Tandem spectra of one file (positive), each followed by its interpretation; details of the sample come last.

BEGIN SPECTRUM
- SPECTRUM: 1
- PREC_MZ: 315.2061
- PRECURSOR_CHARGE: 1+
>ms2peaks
(72.881 2)
(73.091 2)
(75.039 3)
(103.900 3)
(105.033 4) (C7H5O+)
(133.065 3) (C9H9O+)
(149.060 25) (C9H9O2+)
(200.131 3) (C13H16N2+•)
(207.893 3)
(227.155 6) (C15H19N2+ (C4H8O2 lost))
(232.927 5)
(242.176 12) (C16H22N2+•)
(249.245 3)
(250.938 4)
(259.143 20) (C15H19N2O2+ (C4H8 lost))
(300.181 14) (C18H24N2O2+•)
(315.206 100) (C19H27N2O2+ precursor)
END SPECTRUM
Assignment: Tentative composition C19H27N2O2+. Estimated probability 0.86. Retention time: 4.2 min.

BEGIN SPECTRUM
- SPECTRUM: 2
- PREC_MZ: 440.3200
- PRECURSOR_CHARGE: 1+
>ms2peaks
(69.070 20) (C5H9+)
(81.070 6) (C6H9+)
(83.086 16) (C6H11+)
(89.060 56) (C4H9O2+)
(95.086 15) (C7H11+)
(107.086 18) (C8H11+)
(109.101 9) (C8H13+)
(121.101 8) (C9H13+)
(123.117 17) (C9H15+)
(133.086 20) (C6H13O3+)
(149.132 35) (C11H17+)
(167.143 48) (C11H19O+)
(211.169 100) (C13H23O2+)
(229.180 19) (C13H25O3+)
(273.205 9)
(317.233 8)
(361.258 7) (C19H37O6+ (C2H9NO2 lost))
(405.285 33) (C21H41O7+ (H2O + NH3 lost))
END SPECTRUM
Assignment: Likely formula C21H42O8 ([M+NH4]+, ion C21H46NO8+). Estimated probability 0.97. Retention time: 4.5 min.

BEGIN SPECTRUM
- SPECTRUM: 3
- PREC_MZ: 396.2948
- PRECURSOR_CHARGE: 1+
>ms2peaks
(69.070 24) (C5H9+)
(83.086 15) (C6H11+)
(87.044 10) (C4H7O2+)
(89.060 63) (C4H9O2+)
(95.049 11) (C6H7O+)
(95.085 11) (C7H11+)
(99.044 10) (C5H7O2+)
(121.101 14) (C9H13+)
(133.086 11) (C6H13O3+)
(149.132 47) (C11H17+)
(155.070 33) (C8H11O3+)
(167.143 71) (C11H19O+)
(195.122 28) (C8H19O5+)
(211.169 88) (C13H23O2+)
(229.179 15)
(273.206 26)
(361.257 100) (C19H37O6+ (H2O + NH3 lost))
(362.264 12)
END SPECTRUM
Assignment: Likely formula C19H38O7 ([M+NH4]+, ion C19H42NO7+). Estimated probability 0.96. Retention time: 4.5 min.
Ranked candidates for C19H38O7 [M+NH4]+: O=C(CCCCCCCCCCO)OCCOCCOCCOCCO (in silico) (12%); none of these (88%)

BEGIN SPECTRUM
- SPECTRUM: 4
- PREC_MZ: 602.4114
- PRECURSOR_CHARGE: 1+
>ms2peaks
(69.070 9) (C5H9+)
(81.070 10) (C6H9+)
(87.044 9) (C4H7O2+)
(89.060 85) (C4H9O2+)
(95.086 9) (C7H11+)
(99.044 8) (C5H7O2+)
(109.101 7) (C8H13+)
(133.086 34) (C6H13O3+)
(135.117 32) (C10H15+)
(151.097 7) (C6H15O4+)
(153.127 49) (C10H17O+)
(155.070 23) (C8H11O3+)
(177.111 8) (C8H17O4+)
(197.153 100) (C12H21O2+)
(236.158 8)
(259.191 7) (C14H27O4+)
(303.216 7) (C16H31O5+)
(567.376 8) (C28H55O11+ (H2O + NH3 lost))
END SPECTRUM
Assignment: Likely formula C28H56O12 ([M+NH4]+, ion C28H60NO12+). Estimated probability 0.98. Retention time: 4.5 min.

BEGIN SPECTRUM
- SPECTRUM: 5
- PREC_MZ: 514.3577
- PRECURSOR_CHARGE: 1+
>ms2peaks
(69.070 18) (C5H9+)
(73.028 6) (C3H5O2+)
(89.060 62) (C4H9O2+)
(95.085 11) (C7H11+)
(97.065 5) (C6H9O+)
(107.086 5) (C8H11+)
(109.101 12) (C8H13+)
(111.117 12) (C8H15+)
(133.086 27) (C6H13O3+)
(135.117 17) (C10H15+)
(151.097 4) (C6H15O4+)
(153.127 44) (C10H17O+)
(177.111 5) (C8H17O4+)
(197.153 100) (C12H21O2+)
(215.164 6) (C12H23O3+)
(259.190 14) (C14H27O4+)
(347.243 5)
(479.320 26) (C24H47O9+ (H2O + NH3 lost))
END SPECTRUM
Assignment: Likely formula C24H48O10 ([M+NH4]+, ion C24H52NO10+). Estimated probability 0.97. Retention time: 4.3 min.
Ranked candidates for C24H48O10 [M+NH4]+: O=C(CCCCCCCCCO)OCCOCCOCCOCCOCCOCCOCCO (in silico) (12%); none of these (88%)

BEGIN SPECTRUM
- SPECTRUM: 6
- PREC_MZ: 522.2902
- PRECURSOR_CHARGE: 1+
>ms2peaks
(53.003 4) (C3HO+)
(63.964 4)
(87.044 42) (C4H7O2+)
(89.059 11) (C4H9O2+)
(95.049 7) (C6H7O+)
(103.039 100) (C4H7O3+)
(121.065 77) (C8H9O+)
(131.070 9) (C6H11O3+)
(133.085 9) (C6H13O3+)
(165.091 23) (C10H13O2+)
(175.096 7) (C8H15O4+)
(209.117 10) (C12H17O3+)
(214.203 8)
(300.056 6) (C8H14NO11+)
(312.814 6)
(328.267 6)
(337.261 7)
(339.129 6) (C13H23O10+)
END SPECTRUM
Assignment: Likely formula C24H40O11 ([M+NH4]+, ion C24H44NO11+). Class: Phenol ethers. Estimated probability 0.96. Retention time: 4.2 min.
Ranked candidates for C24H40O11 [M+NH4]+: O=C(O)COCCOCCOCCOCCOCCOCCOCCOCCOc1ccccc1 (27%); none of these (73%)

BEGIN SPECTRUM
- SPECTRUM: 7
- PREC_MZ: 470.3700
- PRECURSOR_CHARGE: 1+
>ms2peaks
(55.055 7) (C4H7+)
(57.070 8) (C4H9+)
(69.070 9) (C5H9+)
(71.086 9) (C5H11+)
(82.104 6)
(83.086 34) (C6H11+)
(89.060 100) (C4H9O2+)
(95.086 7) (C7H11+)
(97.101 48) (C7H13+)
(103.039 10) (C4H7O3+)
(133.086 61) (C6H13O3+)
(151.095 7)
(177.112 11) (C8H17O4+)
(251.269 7)
(283.173 24)
(453.343 12) (C23H49O8+ (NH3 lost))
END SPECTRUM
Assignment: Likely formula C23H48O8 ([M+NH4]+, ion C23H52NO8+). Estimated probability 0.98. Retention time: 4.7 min.
Ranked candidates for C23H48O8 [M+NH4]+: CCCCCCCCCC(O)COCCOCCOCCOCCOCCOCCO (26%); OCCCCCCCCCCCOCCOCCOCCOCCOCCOCCO (in silico) (9%); none of these (65%)

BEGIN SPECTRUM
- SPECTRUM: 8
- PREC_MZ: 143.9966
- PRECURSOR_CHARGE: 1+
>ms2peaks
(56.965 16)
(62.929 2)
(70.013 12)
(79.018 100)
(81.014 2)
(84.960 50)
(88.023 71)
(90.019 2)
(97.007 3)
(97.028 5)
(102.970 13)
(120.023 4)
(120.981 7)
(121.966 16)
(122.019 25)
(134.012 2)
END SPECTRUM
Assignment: Unassigned. Retention time: 4.4 min.

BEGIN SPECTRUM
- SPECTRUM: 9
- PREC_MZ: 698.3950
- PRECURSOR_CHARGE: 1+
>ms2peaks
(87.044 27) (C4H7O2+)
(89.060 26) (C4H9O2+)
(93.070 12) (C7H9+)
(95.049 5) (C6H7O+)
(103.039 100) (C4H7O3+)
(103.075 4) (C5H11O2+)
(121.065 88) (C8H9O+)
(131.070 9) (C6H11O3+)
(133.086 10) (C6H13O3+)
(147.081 6) (C10H11O+)
(165.092 35) (C10H13O2+)
(209.116 7)
(212.777 5)
END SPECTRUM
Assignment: Likely formula C32H56O15 ([M+NH4]+, ion C32H60NO15+). Estimated probability 0.99. Retention time: 4.4 min.
Ranked candidates for C32H56O15 [M+NH4]+: O=C(O)COCCOCCOCCOCCOCCOCCOCCOCCOCCOCCOCCOCCOc1ccccc1 (35%); none of these (65%)

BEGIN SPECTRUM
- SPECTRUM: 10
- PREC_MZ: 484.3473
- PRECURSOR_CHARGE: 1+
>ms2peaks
(59.050 6) (C3H7O+)
(69.070 7) (C5H9+)
(83.086 15) (C6H11+)
(89.060 77) (C4H9O2+)
(95.085 6) (C7H11+)
(107.085 9) (C8H11+)
(111.080 6) (C7H11O+)
(121.065 6) (C8H9O+)
(123.117 6) (C9H15+)
(133.086 32) (C6H13O3+)
(149.133 32) (C11H17+)
(167.143 51) (C11H19O+)
(177.112 7) (C8H17O4+)
(211.169 100) (C13H23O2+)
(212.172 6)
(229.180 7) (C13H25O3+)
(273.206 9)
(449.312 39) (C23H45O8+ (H2O + NH3 lost))
END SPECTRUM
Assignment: Likely formula C23H46O9 ([M+NH4]+, ion C23H50NO9+). Estimated probability 0.97. Retention time: 4.6 min.

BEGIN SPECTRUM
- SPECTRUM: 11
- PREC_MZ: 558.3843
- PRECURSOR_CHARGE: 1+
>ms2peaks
(69.070 29) (C5H9+)
(83.085 7) (C6H11+)
(87.044 10) (C4H7O2+)
(89.060 84) (C4H9O2+)
(95.085 20) (C7H11+)
(109.101 8) (C8H13+)
(127.075 6) (C7H11O2+)
(133.086 42) (C6H13O3+)
(135.117 12) (C10H15+)
(153.127 50) (C10H17O+)
(155.071 9) (C8H11O3+)
(157.192 7)
(177.112 21) (C8H17O4+)
(197.153 100) (C12H21O2+)
(215.162 7)
(259.190 6) (C14H27O4+)
(303.217 9) (C16H31O5+)
(523.347 12) (C26H51O10+ (H2O + NH3 lost))
END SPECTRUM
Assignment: Likely formula C26H52O11 ([M+NH4]+, ion C26H56NO11+). Estimated probability 0.96. Retention time: 4.4 min.
Ranked candidates for C26H52O11 [M+NH4]+: O=C(CCCCCCCCCO)OCCOCCOCCOCCOCCOCCOCCOCCO (in silico) (14%); none of these (86%)

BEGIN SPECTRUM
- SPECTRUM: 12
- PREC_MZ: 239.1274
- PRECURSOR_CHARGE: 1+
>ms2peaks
(57.034 4)
(59.050 73) (C3H7O+)
(89.060 7) (C4H9O2+)
(105.033 100) (C7H5O+)
(106.036 3)
(117.090 3)
(163.075 95) (C10H11O2+ (C3H8O2 lost))
(164.079 3)
END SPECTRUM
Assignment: Likely formula C13H18O4 ([M+H]+, ion C13H19O4+). Estimated probability 0.98. Retention time: 4.3 min.
Ranked candidates for C13H18O4 [M+H]+: 2-[2-(2-methoxyethoxy)ethoxy]-1-phenylethanone, COCCOCCOCC(=O)c1ccccc1 (14%); 1-(2-hydroxypropoxy)propan-2-yl benzoate, CC(O)COCC(C)OC(=O)c1ccccc1 (9%); none of these (77%)

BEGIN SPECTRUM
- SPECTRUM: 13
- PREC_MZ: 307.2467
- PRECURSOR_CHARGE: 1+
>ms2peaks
(55.055 24) (C4H7+)
(57.070 24) (C4H9+)
(69.070 25) (C5H9+)
(81.070 6) (C6H9+)
(83.086 100) (C6H11+)
(86.998 4)
(89.060 53) (C4H9O2+)
(97.101 21) (C7H13+)
(133.086 24) (C6H13O3+)
(151.096 32) (C6H15O4+)
(220.909 6)
(246.035 6)
(274.030 5)
END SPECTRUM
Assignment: Likely formula C16H34O5 ([M+H]+, ion C16H35O5+). Estimated probability 0.92. Retention time: 4.2 min.
Ranked candidates for C16H34O5 [M+H]+: 10-[2-[2-(2-hydroxyethoxy)ethoxy]ethoxy]decan-1-ol, OCCCCCCCCCCOCCOCCOCCO (in silico) (13%); none of these (87%)

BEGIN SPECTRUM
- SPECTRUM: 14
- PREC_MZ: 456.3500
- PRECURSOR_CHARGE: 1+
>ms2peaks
(55.055 8) (C4H7+)
(57.070 17) (C4H9+)
(69.070 21) (C5H9+)
(71.086 3)
(81.070 8) (C6H9+)
(83.086 84) (C6H11+)
(87.044 4)
(89.060 100) (C4H9O2+)
(97.101 17) (C7H13+)
(133.086 67) (C6H13O3+)
(177.113 21) (C8H17O4+)
(239.149 6) (C10H23O6+)
(279.759 4)
(283.174 30) (C12H27O7+)
(284.182 3)
(336.039 4)
(439.327 25) (C22H47O8+ (NH3 lost))
END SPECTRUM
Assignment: Likely formula C22H46O8 ([M+NH4]+, ion C22H50NO8+). Class: Organooxygen compounds. Estimated probability 0.98. Retention time: 4.4 min.
Ranked candidates for C22H46O8 [M+NH4]+: CCCCCCCCC(O)COCCOCCOCCOCCOCCOCCO (30%); none of these (70%)

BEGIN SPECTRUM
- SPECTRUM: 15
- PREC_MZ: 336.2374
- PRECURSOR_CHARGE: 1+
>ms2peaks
(59.049 7) (C3H7O+)
(73.029 11) (C3H5O2+)
(81.070 23) (C6H9+)
(83.085 10) (C6H11+)
(89.060 7) (C4H9O2+)
(95.086 11) (C7H11+)
(97.101 35) (C7H13+)
(119.070 10) (C5H11O3+)
(130.089 6)
(135.116 7) (C10H15+)
(137.132 100) (C10H17+)
(147.065 9) (C6H11O4+)
(149.081 6) (C6H13O4+)
(155.143 79) (C10H19O+)
(165.075 10) (C6H13O5+)
(319.211 9) (C16H31O6+ (NH3 lost))
END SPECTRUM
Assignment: Likely formula C16H30O6 ([M+NH4]+, ion C16H34NO6+). Estimated probability 0.98. Retention time: 4.2 min.

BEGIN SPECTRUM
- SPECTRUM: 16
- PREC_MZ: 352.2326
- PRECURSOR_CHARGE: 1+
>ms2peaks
(59.050 12) (C3H7O+)
(69.070 7) (C5H9+)
(81.070 5) (C6H9+)
(84.931 5)
(89.059 5) (C4H9O2+)
(101.060 6) (C5H9O2+)
(103.039 8) (C4H7O3+)
(103.075 81) (C5H11O2+)
(115.076 5) (C6H11O2+)
(118.944 5)
(153.116 6)
(153.127 42) (C10H17O+)
(199.986 5)
(215.026 5)
(228.773 5)
(259.190 100) (C14H27O4+ (C2H7NO3 lost))
END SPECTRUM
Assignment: Likely formula C16H30O7 ([M+NH4]+, ion C16H34NO7+). Estimated probability 0.93. Retention time: 4.2 min.

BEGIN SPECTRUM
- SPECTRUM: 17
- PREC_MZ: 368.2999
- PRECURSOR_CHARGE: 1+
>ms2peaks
(57.070 10) (C4H9+)
(67.025 6)
(69.070 14) (C5H9+)
(83.086 100) (C6H11+)
(89.060 89) (C4H9O2+)
(97.101 28) (C7H13+)
(133.086 34) (C6H13O3+)
(135.142 7)
(195.122 46) (C8H19O5+)
(351.272 31)
END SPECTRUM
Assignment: Likely formula C18H38O6 ([M+NH4]+, ion C18H42NO6+). Estimated probability 0.98. Retention time: 4.3 min.
Ranked candidates for C18H38O6 [M+NH4]+: OCCCCCCCCCCOCCOCCOCCOCCO (in silico) (8%); 1-[2-[2-[2-(2-hydroxyethoxy)ethoxy]ethoxy]ethoxy]decan-2-ol, CCCCCCCCC(O)COCCOCCOCCOCCO (3%); none of these (89%)

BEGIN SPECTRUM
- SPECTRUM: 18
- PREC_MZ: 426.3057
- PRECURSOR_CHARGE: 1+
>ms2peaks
(69.070 39) (C5H9+)
(81.070 10) (C6H9+)
(89.060 51) (C4H9O2+)
(95.085 18) (C7H11+)
(107.085 11) (C8H11+)
(109.101 15) (C8H13+)
(111.117 21) (C8H15+)
(133.086 33) (C6H13O3+)
(135.117 30) (C10H15+)
(151.096 9) (C6H15O4+)
(153.127 72) (C10H17O+)
(171.138 9) (C10H19O2+)
(197.153 100) (C12H21O2+)
(215.164 20) (C12H23O3+)
(259.190 13)
(303.215 13)
(391.269 70) (C20H39O7+ (H2O + NH3 lost))
(392.271 9)
END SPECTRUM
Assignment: Likely formula C20H40O8 ([M+NH4]+, ion C20H44NO8+). Estimated probability 0.97. Retention time: 4.2 min.
Ranked candidates for C20H40O8 [M+NH4]+: O=C(CCCCCCCCCO)OCCOCCOCCOCCOCCO (in silico) (11%); none of these (89%)

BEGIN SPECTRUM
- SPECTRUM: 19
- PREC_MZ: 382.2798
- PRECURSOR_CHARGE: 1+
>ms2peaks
(69.070 39) (C5H9+)
(81.070 21) (C6H9+)
(83.086 25) (C6H11+)
(87.044 18) (C4H7O2+)
(89.060 53) (C4H9O2+)
(95.086 21) (C7H11+)
(103.039 17) (C4H7O3+)
(109.101 13) (C8H13+)
(111.117 14) (C8H15+)
(133.086 18) (C6H13O3+)
(135.117 31) (C10H15+)
(153.127 98) (C10H17O+)
(195.123 24) (C8H19O5+)
(197.153 68) (C12H21O2+)
(209.102 14) (C8H17O6+)
(215.165 14)
(259.191 17)
(347.243 100) (C18H35O6+ (H2O + NH3 lost))
END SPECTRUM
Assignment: Likely formula C18H36O7 ([M+NH4]+, ion C18H40NO7+). Estimated probability 0.97. Retention time: 4.2 min.
Ranked candidates for C18H36O7 [M+NH4]+: O=C(CCCCCCCCCO)OCCOCCOCCOCCO (28%); none of these (72%)

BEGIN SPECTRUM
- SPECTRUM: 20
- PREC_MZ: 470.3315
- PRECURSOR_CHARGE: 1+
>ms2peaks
(69.070 30) (C5H9+)
(81.070 11) (C6H9+)
(87.044 8) (C4H7O2+)
(89.060 52) (C4H9O2+)
(93.070 9) (C7H9+)
(95.085 13) (C7H11+)
(97.065 10) (C6H9O+)
(107.085 11) (C8H11+)
(109.101 16) (C8H13+)
(111.117 20) (C8H15+)
(133.086 30) (C6H13O3+)
(135.117 26) (C10H15+)
(153.127 58) (C10H17O+)
(197.153 100) (C12H21O2+)
(215.165 10) (C12H23O3+)
(259.190 15)
(303.216 8)
(435.295 42) (C22H43O8+ (H2O + NH3 lost))
END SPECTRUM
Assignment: Likely formula C22H44O9 ([M+NH4]+, ion C22H48NO9+). Estimated probability 0.98. Retention time: 4.3 min.
Ranked candidates for C22H44O9 [M+NH4]+: O=C(CCCCCCCCCO)OCCOCCOCCOCCOCCOCCO (in silico) (12%); none of these (88%)

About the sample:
Species: Homo sapiens
Mass spectrometer: Q Exactive
Preparation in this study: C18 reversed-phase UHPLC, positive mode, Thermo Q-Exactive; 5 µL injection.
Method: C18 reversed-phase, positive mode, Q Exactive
Time: 19:00
Study: SEED - - part 1 Jan 2018
